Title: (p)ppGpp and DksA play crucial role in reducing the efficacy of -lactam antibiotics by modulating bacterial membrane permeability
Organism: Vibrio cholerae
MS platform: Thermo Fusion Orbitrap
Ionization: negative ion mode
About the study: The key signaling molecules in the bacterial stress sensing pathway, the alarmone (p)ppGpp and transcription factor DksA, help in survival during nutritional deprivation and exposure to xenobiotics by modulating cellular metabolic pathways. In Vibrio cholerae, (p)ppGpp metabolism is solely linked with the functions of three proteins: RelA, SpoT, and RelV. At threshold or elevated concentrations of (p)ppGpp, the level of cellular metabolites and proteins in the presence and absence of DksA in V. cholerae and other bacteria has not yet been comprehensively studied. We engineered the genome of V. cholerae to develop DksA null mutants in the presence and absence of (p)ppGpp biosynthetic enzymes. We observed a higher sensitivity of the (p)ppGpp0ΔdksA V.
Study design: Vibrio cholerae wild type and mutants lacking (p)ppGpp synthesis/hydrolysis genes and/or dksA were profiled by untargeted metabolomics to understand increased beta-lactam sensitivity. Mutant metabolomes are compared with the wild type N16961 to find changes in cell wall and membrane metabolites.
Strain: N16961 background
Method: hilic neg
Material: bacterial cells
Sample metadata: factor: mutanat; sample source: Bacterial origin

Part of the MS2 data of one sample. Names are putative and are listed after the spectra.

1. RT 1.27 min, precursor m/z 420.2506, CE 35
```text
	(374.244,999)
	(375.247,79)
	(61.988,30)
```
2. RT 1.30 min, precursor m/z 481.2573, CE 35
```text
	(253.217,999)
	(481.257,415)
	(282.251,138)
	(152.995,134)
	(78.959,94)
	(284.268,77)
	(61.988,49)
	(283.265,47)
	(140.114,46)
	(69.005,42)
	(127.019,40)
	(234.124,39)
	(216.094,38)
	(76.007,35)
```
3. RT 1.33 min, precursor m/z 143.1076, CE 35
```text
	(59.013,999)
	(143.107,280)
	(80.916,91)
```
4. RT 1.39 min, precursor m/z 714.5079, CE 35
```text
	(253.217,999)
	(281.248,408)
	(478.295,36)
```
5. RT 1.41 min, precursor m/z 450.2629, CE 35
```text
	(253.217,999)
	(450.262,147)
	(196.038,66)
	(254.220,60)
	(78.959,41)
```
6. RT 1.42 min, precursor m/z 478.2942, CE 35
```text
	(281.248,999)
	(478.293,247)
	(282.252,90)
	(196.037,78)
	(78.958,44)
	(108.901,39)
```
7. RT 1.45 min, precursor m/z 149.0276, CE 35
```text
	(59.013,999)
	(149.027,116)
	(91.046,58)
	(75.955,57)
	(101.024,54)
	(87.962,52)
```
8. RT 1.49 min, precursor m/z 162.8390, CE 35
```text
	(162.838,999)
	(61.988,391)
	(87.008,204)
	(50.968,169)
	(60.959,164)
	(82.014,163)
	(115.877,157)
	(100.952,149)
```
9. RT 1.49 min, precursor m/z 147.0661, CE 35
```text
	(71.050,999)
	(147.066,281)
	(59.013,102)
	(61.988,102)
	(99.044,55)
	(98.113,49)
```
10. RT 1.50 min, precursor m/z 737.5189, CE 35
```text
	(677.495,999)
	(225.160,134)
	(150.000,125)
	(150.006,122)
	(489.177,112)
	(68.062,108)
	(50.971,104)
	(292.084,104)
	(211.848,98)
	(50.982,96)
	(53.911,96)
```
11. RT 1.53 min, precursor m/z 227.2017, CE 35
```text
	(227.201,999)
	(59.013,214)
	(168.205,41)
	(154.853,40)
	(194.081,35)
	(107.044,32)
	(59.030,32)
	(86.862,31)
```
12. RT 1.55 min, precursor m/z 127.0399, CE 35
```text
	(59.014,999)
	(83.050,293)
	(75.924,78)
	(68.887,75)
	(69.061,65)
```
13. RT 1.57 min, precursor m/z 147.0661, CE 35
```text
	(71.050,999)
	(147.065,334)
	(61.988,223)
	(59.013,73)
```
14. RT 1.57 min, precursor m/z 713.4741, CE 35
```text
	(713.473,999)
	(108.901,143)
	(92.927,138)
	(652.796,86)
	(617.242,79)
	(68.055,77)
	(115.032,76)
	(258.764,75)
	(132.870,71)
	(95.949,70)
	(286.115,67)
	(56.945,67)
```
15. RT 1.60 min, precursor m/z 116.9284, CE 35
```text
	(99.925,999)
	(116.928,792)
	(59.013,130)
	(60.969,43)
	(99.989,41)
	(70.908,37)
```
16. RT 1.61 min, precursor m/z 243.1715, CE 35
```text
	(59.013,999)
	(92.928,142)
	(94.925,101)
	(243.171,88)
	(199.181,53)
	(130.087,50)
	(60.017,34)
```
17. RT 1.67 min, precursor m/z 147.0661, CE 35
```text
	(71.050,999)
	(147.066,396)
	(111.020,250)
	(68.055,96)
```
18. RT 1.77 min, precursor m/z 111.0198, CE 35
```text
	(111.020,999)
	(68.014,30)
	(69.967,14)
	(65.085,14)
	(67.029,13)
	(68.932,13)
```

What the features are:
1 (420.2506): Tentative composition C22H34N3O5-.
Annotated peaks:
  374.244 = C21H32N3O3- (loss of CH2O2)
2 (481.2573): Composition C22H42O9P-; not identified further. Class: Glycerophospholipids.
Annotated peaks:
  78.959 = O3P-
  152.995 = C3H6O5P-
  253.217 = C16H29O2-
  481.257 = C22H42O9P- (precursor)
3 (143.1076): Ion C8H15O2-, likely [M-H]- of C8H16O2; structure open.
Annotated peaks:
  59.013 = C2H3O2- (loss of C6H12)
  143.107 = C8H15O2- (precursor)
Possible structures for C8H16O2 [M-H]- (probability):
  Hexyl acetate, CCCCCCOC(C)=O (25%)
  something else (75%)
4 (714.5079): Ion C39H73NO8P-, likely [M-H]- of C39H74NO8P; structure open. Class: Glycerophospholipids.
Annotated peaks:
  253.217 = C16H29O2-
  281.248 = C18H33O2-
5 (450.2629): Fragments are those of a lysophosphatidylethanolamine. Mass fits LPE 16:1, C21H42NO7P, as [M-H]-.
Annotated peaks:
  78.959 = O3P-
  196.038 = C5H11NO5P-
  253.217 = C16H29O2-
  450.262 = C21H41NO7P- (precursor)
6 (478.2942): Level 3: LPE 18:1 | C23H46NO7P | [M-H]-.
Annotated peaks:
  78.958 = O3P-
  196.037 = C5H11NO5P-
  281.248 = C18H33O2-
  478.293 = C23H45NO7P- (precursor)
7 (149.0276): Ion C5H9O3S-, likely [M-H]- of C5H10O3S; structure open. Estimated probability 0.90.
Annotated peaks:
  59.013 = C2H3O2- (loss of C3H6OS)
  101.024 = C4H5O3- (loss of CH4S)
  149.027 = C5H9O3S- (precursor)
8 (162.8390): No annotation.
9 (147.0661): Composition C6H11O4-; not identified further. Estimated probability 0.99.
Annotated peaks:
  59.013 = C2H3O2- (loss of C4H8O2)
  71.050 = C4H7O- (loss of C2H4O3)
  99.044 = C5H7O2- (loss of CH4O2)
  147.066 = C6H11O4- (precursor)
10 (737.5189): Unknown.
11 (227.2017): Composition C14H27O2-; not identified further.
Annotated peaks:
  59.013 = C2H3O2-
  227.201 = C14H27O2- (precursor)
Possible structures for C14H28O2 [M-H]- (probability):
  Dodecyl acetate, CCCCCCCCCCCCOC(C)=O (15%)
  dodecan-6-yl acetate, CCCCCCC(CCCCC)OC(C)=O (4%)
  10-methylundecyl acetate, CC(=O)OCCCCCCCCCC(C)C (3%)
  something else (78%)
12 (127.0399): Composition C6H7O3-; not identified further. Estimated probability 0.98.
Annotated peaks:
  59.014 = C2H3O2- (loss of C4H4O)
  83.050 = C5H7O- (loss of CO2)
13 (147.0661): Composition C6H11O4-; not identified further.
Annotated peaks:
  59.013 = C2H3O2- (loss of C4H8O2)
  71.050 = C4H7O- (loss of C2H4O3)
  147.065 = C6H11O4- (precursor)
14 (713.4741): Not annotated.
15 (116.9284): Unassigned.
16 (243.1715): Composition C12H23N2O3-; not identified further. Estimated probability 0.95.
Annotated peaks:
  59.013 = C2H3O2-
  130.087 = C6H12NO2-
  199.181 = C11H23N2O- (loss of CO2)
  243.171 = C12H23N2O3- (precursor)
17 (147.0661): Composition C6H11O4-; not identified further. Estimated probability 1.00.
Annotated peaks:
  71.050 = C4H7O- (loss of C2H4O3)
  147.066 = C6H11O4- (precursor)
18 (111.0198): Composition C4H3N2O2-; not identified further. Estimated probability 1.00.
Annotated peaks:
  67.029 = C3H3N2- (loss of CO2)
  68.014 = C3H2NO- (loss of HNCO)
  111.020 = C4H3N2O2- (precursor)
